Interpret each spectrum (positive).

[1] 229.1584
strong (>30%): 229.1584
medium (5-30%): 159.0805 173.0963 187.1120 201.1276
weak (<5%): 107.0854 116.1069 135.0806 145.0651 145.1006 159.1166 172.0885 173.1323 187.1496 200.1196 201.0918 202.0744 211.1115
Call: Fragment formulas: 201.1276 C14H17O+, 187.1120 C13H15O+, 173.0963 C12H13O+, 159.0805 C11H11O+. Composition C16H21O+; not identified further. Estimated probability 0.99. Eluted at 608 s.

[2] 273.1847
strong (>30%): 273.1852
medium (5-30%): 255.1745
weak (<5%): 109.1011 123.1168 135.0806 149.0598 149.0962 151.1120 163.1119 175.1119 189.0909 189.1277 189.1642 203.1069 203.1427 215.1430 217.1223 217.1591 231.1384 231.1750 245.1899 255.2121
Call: Composition C18H25O2+; not identified further. Estimated probability 1.00. Eluted at 711 s.

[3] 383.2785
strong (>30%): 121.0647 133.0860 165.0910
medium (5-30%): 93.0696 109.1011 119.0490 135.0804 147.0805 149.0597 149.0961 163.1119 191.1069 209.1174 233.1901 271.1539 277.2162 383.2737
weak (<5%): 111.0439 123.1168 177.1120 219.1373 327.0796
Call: Composition C22H39O5+; not identified further. Estimated probability 1.00. Eluted at 625 s.

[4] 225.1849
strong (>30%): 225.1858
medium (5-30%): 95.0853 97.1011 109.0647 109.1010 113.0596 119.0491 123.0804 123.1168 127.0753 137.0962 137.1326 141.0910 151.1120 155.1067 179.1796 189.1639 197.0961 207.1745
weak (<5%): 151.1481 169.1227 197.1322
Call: Composition C14H25O2+; not identified further. Estimated probability 1.00. Eluted at 667 s.

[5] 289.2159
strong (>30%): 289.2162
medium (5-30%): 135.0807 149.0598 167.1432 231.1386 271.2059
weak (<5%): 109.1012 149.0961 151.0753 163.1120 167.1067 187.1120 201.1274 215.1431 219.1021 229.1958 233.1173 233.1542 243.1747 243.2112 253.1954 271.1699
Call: Fragment formulas: 271.2059 C19H27O+, 167.1432 C11H19O+, 149.0598 C9H9O2+. Composition C19H29O2+; not identified further. Estimated probability 0.99. Eluted at 664 s.

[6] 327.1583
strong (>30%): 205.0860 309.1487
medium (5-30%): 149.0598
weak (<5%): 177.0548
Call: Ion C20H23O4+, likely [M+H]+ of C20H22O4; structure open. Estimated probability 1.00. Eluted at 558 s.
Possible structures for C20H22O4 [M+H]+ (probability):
21% CCOc1ccc(C(=O)CCC(=O)c2ccc(OCC)cc2)cc1 (in silico)
79% something else

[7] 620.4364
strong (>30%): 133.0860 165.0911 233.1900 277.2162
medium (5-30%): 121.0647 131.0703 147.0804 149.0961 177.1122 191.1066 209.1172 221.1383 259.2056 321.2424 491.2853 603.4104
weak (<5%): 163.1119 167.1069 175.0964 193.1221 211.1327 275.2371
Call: Ion C32H62NO10+, likely [M+NH4]+ of C32H58O10; structure open. Estimated probability 1.00. Eluted at 557 s.
Possible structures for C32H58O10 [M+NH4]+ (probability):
44% Igepal CA, CC(C)(C)CC(C)(C)c1ccc(OCCOCCOCCOCCOCCOCCOCCOCCOCCO)cc1
14% CCCCCCCCc1ccc(OCCOCCOCCOCCOCCOCCOCCOCCOCCO)cc1
42% something else

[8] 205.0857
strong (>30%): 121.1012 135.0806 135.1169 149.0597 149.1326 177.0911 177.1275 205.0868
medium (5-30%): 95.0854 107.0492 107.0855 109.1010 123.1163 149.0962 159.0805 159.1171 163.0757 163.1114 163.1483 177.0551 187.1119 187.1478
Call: Assigned ions: 177.0911 C11H13O2+, 149.0597 C9H9O2+, 135.0806 C9H11O+. Composition C12H13O3+; not identified further. Estimated probability 0.94. Eluted at 656 s.

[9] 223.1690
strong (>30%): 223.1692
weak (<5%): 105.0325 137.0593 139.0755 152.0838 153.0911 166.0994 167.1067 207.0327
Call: Fragments: 167.1067 C10H15O2+, 153.0911 C9H13O2+, 139.0755 C8H11O2+. Composition C14H23O2+; not identified further. Estimated probability 1.00. Eluted at 701 s.

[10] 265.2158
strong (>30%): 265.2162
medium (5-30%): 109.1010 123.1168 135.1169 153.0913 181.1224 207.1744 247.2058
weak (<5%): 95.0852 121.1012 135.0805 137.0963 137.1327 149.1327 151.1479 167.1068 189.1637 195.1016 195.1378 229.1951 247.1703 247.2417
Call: Fragment formulas: 247.2058 C17H27O+, 207.1744 C14H23O+, 153.0913 C9H13O2+, 123.1168 C9H15+. Composition C17H29O2+; not identified further. Estimated probability 0.99. Eluted at 681 s.

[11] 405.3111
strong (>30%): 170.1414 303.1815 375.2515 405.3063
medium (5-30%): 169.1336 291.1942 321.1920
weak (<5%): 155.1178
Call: Not annotated. Eluted at 752 s.

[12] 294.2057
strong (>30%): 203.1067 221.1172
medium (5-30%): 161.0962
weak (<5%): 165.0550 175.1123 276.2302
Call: Ion C17H28NO3+, likely [M+NH4]+ of C17H24O3; structure open. Estimated probability 0.81. Eluted at 676 s.

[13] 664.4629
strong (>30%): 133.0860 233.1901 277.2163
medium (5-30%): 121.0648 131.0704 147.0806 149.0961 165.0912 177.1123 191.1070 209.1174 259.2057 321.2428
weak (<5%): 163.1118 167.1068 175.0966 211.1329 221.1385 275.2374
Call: Fragments: 277.2163 C18H29O2+, 233.1901 C16H25O+, 165.0912 C10H13O2+, 133.0860 C6H13O3+. Ion C34H66NO11+, likely [M+NH4]+ of C34H62O11; structure open. Estimated probability 0.97. Eluted at 553 s.
Possible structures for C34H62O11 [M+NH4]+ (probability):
47% Oxtoxynol-10, CC(C)(C)CC(C)(C)c1ccc(OCCOCCOCCOCCOCCOCCOCCOCCOCCOCCO)cc1
9% CCCCCCCCc1ccc(OCCOCCOCCOCCOCCOCCOCCOCCOCCOCCO)cc1
3% CCCCCC(C)(C)c1ccc(OCCOCCOCCOCCOCCOCCOCCOCCOCCOCCO)cc1
41% something else

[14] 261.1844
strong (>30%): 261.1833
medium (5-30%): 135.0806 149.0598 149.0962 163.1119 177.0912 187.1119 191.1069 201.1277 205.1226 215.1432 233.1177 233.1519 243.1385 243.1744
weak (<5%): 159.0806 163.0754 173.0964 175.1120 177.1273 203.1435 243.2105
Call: Fragments: 191.1069 C12H15O2+, 177.0912 C11H13O2+, 149.0598 C9H9O2+. Ion C17H25O2+, likely [M+H]+ of C17H24O2; structure open. Estimated probability 0.85. Eluted at 679 s.

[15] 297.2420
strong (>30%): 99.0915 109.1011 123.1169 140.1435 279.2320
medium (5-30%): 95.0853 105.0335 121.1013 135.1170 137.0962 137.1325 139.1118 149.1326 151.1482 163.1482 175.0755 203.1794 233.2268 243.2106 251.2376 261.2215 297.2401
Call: Main product ions: 279.2320 C18H31O2+, 149.1326 C11H17+, 123.1169 C9H15+, 109.1011 C8H13+. Composition C18H33O3+; not identified further. Estimated probability 0.99. Eluted at 605 s.

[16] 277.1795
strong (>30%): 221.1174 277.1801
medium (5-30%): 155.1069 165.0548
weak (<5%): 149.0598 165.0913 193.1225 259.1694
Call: Assigned ions: 221.1174 C13H17O3+, 165.0548 C9H9O3+, 155.1069 C9H15O2+. Composition C17H25O3+; not identified further. Estimated probability 1.00. Eluted at 589 s.

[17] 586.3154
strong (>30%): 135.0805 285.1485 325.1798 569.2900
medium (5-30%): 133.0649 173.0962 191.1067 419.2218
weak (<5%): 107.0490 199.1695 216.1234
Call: Fragments: 569.2900 C36H41O6+, 135.0805 C9H11O+. Composition C36H44NO6+; not identified further. Likely class: Benzene and substituted derivatives. Estimated probability 0.98. Eluted at 581 s.

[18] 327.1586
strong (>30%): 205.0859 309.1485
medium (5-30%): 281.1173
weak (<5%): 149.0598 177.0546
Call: Ion C20H23O4+, likely [M+H]+ of C20H22O4; structure open. Estimated probability 1.00. Eluted at 623 s.
Possible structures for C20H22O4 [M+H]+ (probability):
21% CCOc1ccc(C(=O)CCC(=O)c2ccc(OCC)cc2)cc1 (in silico)
79% something else

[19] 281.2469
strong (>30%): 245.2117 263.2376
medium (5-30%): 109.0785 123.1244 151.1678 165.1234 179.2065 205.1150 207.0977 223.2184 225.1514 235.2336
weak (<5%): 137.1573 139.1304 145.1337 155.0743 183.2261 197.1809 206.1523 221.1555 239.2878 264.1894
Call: Composition C18H33O2+; not identified further. Estimated probability 0.98. Eluted at 664 s.

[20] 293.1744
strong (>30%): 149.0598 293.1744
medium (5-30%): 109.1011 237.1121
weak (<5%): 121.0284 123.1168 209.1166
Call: Composition C17H25O4+; not identified further. Estimated probability 1.00. Eluted at 731 s.

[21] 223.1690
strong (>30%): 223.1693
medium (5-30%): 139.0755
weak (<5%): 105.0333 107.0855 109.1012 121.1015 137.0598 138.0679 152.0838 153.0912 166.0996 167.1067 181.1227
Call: Assigned ions: 167.1067 C10H15O2+, 153.0912 C9H13O2+, 139.0755 C8H11O2+, 137.0598 C8H9O2+, 107.0855 C8H11+, 105.0333 C7H5O+. Composition C14H23O2+; not identified further. Estimated probability 1.00. Eluted at 637 s.

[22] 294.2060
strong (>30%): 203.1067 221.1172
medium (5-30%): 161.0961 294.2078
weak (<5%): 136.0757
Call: Ion C17H28NO3+, likely [M+NH4]+ of C17H24O3; structure open. Likely class: Benzene and substituted derivatives. Estimated probability 0.81. Eluted at 612 s.

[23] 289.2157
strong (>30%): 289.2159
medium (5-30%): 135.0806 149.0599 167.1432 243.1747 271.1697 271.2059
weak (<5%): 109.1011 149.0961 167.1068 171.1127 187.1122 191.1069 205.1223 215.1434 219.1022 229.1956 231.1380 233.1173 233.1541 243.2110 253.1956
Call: Fragments: 271.2059 C19H27O+, 243.1747 C17H23O+, 233.1541 C15H21O2+, 167.1432 C11H19O+, 149.0599 C9H9O2+, 135.0806 C9H11O+. Composition C19H29O2+; not identified further. Estimated probability 0.99. Eluted at 598 s.

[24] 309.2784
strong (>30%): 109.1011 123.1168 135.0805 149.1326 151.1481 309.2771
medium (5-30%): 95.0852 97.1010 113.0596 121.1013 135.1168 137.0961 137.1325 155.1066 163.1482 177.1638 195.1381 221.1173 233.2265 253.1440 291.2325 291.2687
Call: Composition C20H37O2+; not identified further. Estimated probability 1.00. Eluted at 747 s.

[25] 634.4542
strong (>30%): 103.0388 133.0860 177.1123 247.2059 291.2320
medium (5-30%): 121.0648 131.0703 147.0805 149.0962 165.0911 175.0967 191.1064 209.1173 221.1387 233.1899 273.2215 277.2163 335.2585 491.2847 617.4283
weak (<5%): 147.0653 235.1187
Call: Fragment formulas: 291.2320 C19H31O2+, 133.0860 C6H13O3+. Nonoxynol-9, CCCCCCCCCc1ccc(OCCOCCOCCOCCOCCOCCOCCOCCOCCO)cc1 or a close isomer (C33H60O10, [M+NH4]+). Estimated probability 0.96. Eluted at 696 s.
Possible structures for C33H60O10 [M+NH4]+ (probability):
26% Nonoxynol-9, CCCCCCCCCc1ccc(OCCOCCOCCOCCOCCOCCOCCOCCOCCO)cc1
7% CCC(C)CCC(CC)c1ccc(OCCOCCOCCOCCOCCOCCOCCOCCOCCO)cc1
6% CCC(C)CC(C)(CC)c1ccc(OCCOCCOCCOCCOCCOCCOCCOCCOCCO)cc1
5% CCCCCCC(C)(C)c1ccc(OCCOCCOCCOCCOCCOCCOCCOCCOCCO)cc1
56% something else

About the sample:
Organism: Homo sapiens
Mass spectrometer: LTQ Orbitrap Velos
Method: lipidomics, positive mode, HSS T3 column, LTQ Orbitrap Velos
Time: 24 h
Extract: MPLEx chloroform phase (lipids)
Material: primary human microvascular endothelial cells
Treatment: icMERS-CoV infection
Project: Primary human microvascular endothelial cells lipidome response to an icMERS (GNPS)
